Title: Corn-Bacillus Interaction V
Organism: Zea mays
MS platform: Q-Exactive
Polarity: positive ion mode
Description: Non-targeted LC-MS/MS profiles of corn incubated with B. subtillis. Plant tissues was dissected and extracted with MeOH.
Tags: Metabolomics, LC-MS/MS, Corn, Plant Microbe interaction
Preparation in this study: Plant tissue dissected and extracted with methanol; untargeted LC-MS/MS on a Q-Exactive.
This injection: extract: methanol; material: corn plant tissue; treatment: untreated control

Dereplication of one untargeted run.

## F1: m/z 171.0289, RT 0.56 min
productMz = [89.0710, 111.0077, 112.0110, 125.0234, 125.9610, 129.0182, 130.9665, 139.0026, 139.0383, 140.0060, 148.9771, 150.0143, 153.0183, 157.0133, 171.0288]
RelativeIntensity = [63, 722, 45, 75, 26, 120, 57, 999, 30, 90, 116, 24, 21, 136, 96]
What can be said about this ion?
Ion formula C7H7O5+; adduct and structure open. Confidence 1.00.
Peaks:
  111.0077 C5H3O3+ (C2H4O2 lost)
  125.0234 C6H5O3+ (CH2O2 lost)
  129.0182 C5H5O4+ (C2H2O lost)
  157.0133 C6H5O5+ (CH2 lost)
  171.0288 precursor

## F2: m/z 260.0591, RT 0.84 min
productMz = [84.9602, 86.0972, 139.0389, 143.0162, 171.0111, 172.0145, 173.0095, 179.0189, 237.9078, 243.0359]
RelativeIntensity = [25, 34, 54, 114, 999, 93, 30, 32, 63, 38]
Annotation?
Ion formula C10H14NO5S+; adduct and structure open. Likely class: Carboxylic acids and derivatives. Confidence 0.99.
Peaks:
  139.0389 C7H7O3+
  143.0162 C6H7O2S+
  171.0111 C7H7O3S+ (C3H7NO2 lost)

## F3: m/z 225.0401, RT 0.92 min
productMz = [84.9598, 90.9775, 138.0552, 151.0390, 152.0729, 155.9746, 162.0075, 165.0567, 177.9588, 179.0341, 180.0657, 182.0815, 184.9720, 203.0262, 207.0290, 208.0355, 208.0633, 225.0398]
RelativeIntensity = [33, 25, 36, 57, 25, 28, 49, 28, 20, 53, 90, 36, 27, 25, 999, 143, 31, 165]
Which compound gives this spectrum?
C10H9O6+; most likely C10H8O6 as [M+H]+. No structure assigned. Confidence 0.96.
Peaks:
  151.0390 C8H7O3+ (C2H2O3 lost)
  179.0341 C9H7O4+ (CH2O2 lost)
  207.0290 C10H7O5+ (H2O lost)
  225.0398 precursor

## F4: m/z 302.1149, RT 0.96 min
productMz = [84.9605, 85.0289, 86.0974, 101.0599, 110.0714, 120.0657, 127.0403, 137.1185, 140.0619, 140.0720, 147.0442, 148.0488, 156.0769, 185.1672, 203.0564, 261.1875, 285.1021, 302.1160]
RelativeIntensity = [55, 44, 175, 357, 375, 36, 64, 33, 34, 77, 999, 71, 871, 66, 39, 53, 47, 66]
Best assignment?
C15H16N3O4+; most likely C15H15N3O4 as [M+H]+. No structure assigned. Confidence 0.98.
Structure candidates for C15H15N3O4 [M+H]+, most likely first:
  0.13 O=C(C=Cc1ccc(O)cc1)NC(Cc1cnc[nH]1)C(=O)O (in silico)
  0.87 something else
Peaks:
  85.0289 C4H5O2+
  101.0599 C5H9O2+
  110.0714 C5H8N3+
  147.0442 C9H7O2+
  156.0769 C6H10N3O2+
  302.1160 precursor

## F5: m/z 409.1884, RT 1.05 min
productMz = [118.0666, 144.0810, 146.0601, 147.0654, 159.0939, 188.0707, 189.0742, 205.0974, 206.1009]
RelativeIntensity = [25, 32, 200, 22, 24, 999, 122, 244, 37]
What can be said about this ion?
Ion formula C22H25N4O4+; adduct and structure open. Likely class: Indoles and derivatives. Confidence 0.99.
Structure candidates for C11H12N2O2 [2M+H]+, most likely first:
  0.30 Tryptophan, NC(Cc1c[nH]c2ccccc12)C(=O)O
  0.70 something else
Peaks:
  146.0601 C9H8NO+
  188.0707 C11H10NO2+
  205.0974 C11H13N2O2+

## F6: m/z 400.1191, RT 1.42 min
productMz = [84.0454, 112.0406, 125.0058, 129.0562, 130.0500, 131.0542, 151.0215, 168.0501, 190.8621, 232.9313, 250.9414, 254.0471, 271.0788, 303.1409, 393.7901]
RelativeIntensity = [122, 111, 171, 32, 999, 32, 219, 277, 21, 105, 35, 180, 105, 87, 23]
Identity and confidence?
C16H22N3O7S+; most likely C16H21N3O7S as [M+H]+. No structure assigned. Likely class: Carboxylic acids and derivatives. Confidence 0.96.
Structure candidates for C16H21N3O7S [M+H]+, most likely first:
  0.12 NC(CCC(=O)NC(CSc1ccc(O)cc1)C(=O)NCC(=O)O)C(=O)O (in silico)
  0.07 NC(CCC(=O)NC(CSc1ccccc1O)C(=O)NCC(=O)O)C(=O)O (in silico)
  0.03 NC(CCC(=O)NC(CSc1cccc(O)c1)C(=O)NCC(=O)O)C(=O)O (in silico)
  0.78 something else
Peaks:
  84.0454 C4H6NO+
  125.0058 C6H5OS+
  130.0500 C5H8NO3+
  151.0215 C8H7OS+
  168.0501 C4H10NO6+
  254.0471 C11H12NO4S+

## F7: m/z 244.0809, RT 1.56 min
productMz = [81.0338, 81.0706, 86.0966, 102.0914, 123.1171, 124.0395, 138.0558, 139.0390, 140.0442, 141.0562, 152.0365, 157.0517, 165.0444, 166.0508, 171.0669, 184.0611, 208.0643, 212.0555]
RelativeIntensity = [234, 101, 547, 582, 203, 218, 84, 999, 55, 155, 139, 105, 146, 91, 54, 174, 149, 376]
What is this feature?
C10H14NO6+; most likely C10H13NO6 as [M+H]+. No structure assigned. Confidence 0.75.
Peaks:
  81.0338 C5H5O+
  81.0706 C6H9+
  124.0395 C6H6NO2+
  138.0558 C7H8NO2+
  139.0390 C7H7O3+
  166.0508 C8H8NO3+ (C2H6O3 lost)
  184.0611 C8H10NO4+ (C2H4O2 lost)
  212.0555 C9H10NO5+ (CH4O lost)

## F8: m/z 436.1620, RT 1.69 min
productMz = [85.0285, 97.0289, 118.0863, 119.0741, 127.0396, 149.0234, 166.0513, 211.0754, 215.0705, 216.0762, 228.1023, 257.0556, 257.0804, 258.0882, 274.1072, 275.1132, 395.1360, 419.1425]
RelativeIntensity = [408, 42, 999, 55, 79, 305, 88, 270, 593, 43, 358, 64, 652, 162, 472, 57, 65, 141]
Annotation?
C21H26NO9+; most likely C21H25NO9 as [M+H]+. No structure assigned. Confidence 0.95.
Structure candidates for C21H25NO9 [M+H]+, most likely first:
  0.15 NC(Cc1ccc(Oc2ccc(OC3OC(CO)C(O)C(O)C3O)cc2)cc1)C(=O)O (in silico)
  0.85 something else
Peaks:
  85.0285 C4H5O2+
  97.0289 C5H5O2+
  118.0863 C5H12NO2+
  127.0396 C6H7O3+
  149.0234 C8H5O3+
  211.0754 C14H11O2+
  215.0705 C13H11O3+
  228.1023 C14H14NO2+
  257.0804 C15H13O4+
  258.0882 C15H14O4+•
  274.1072 C15H16NO4+
  395.1360 C19H23O9+ (C2H3N lost)
